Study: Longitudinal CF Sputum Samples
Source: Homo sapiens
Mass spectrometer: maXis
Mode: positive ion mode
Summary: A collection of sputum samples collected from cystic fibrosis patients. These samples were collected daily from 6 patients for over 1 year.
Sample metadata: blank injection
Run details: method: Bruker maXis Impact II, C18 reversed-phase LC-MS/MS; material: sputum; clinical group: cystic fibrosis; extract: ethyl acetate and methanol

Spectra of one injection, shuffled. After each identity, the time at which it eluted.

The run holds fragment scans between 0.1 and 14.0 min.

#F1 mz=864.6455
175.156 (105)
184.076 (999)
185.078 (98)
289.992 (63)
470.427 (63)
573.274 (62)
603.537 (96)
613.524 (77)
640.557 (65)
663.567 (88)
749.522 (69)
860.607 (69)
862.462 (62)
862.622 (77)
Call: Likely formula C50H90NO8P ([M+H]+, ion C50H91NO8P+). Likely class: Glycerophospholipids. Estimated probability 1.00. tR 10.09 min.
Assigned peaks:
603.537 = C39H71O4+

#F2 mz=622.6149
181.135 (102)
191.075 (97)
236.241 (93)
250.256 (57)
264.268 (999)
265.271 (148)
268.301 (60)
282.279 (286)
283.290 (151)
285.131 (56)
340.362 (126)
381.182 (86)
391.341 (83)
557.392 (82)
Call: Level 3: Cer 18:1;O2/22:0 | C40H79NO3 | [M+H]+. Double-bond positions are not determined. tR 12.91 min.
Assigned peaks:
264.268 = C18H34N+
268.301 = C18H38N+
282.279 = C18H36NO+

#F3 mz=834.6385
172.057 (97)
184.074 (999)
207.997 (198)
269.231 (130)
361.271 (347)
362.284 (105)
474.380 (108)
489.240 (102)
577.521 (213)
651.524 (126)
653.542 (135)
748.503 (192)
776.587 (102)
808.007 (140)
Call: Formula only (level 4): ion C49H89NO7P+; adduct uncertain. tR 6.89 min.
Assigned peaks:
361.271 = C23H37O3+
577.521 = C37H69O4+
776.587 = C46H83NO6P+ (loss of C3H6O)

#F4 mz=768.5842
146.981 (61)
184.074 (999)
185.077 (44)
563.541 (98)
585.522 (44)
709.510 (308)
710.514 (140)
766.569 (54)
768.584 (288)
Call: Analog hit: PC 36:1 | [M+Na]+ | delta -42.0106 | -C2H2O. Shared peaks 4, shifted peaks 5. So [M+Na]+ of C42H84NO7P. The scaffold is a hypothesis. tR 11.29 min.
Assigned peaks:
146.981 = C2H5NaO4P+
709.510 = C39H75NaO7P+ (loss of C3H9N)
768.584 = C42H84NNaO7P+ (precursor)

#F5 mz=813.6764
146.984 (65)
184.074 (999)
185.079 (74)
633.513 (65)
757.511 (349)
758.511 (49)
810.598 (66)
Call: [M+H]+ of SM 42:2;O2, C47H93N2O6P. Estimated probability 0.93. tR 12.68 min.
Assigned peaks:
146.984 = C4H4O4P+

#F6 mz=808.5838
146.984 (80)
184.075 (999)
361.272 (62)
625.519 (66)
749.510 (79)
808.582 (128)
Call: Composition C44H84NNaO8P+; not identified further. Likely class: Glycerophospholipids. This ion alone may not settle the call. Estimated probability 0.90. tR 9.45 min.
Assigned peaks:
146.984 = C4H4O4P+
749.510 = C41H75NaO8P+ (loss of C3H9N)
808.582 = C44H84NNaO8P+ (precursor)

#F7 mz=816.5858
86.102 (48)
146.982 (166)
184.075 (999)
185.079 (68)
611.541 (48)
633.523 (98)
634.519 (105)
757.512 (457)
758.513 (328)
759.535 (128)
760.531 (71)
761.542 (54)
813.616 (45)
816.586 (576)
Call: Composition C46H84NNaO7P+; not identified further. Likely class: Glycerophospholipids. This ion alone may not settle the call. Estimated probability 0.93. tR 12.35 min.
Assigned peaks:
146.982 = C2H5NaO4P+
757.512 = C43H75NaO7P+ (loss of C3H9N)
758.513 = C42H74NNaO7P+ (loss of C4H10)
759.535 = C43H77NaO7P+ (loss of C3H7N)
816.586 = C46H84NNaO7P+ (precursor)
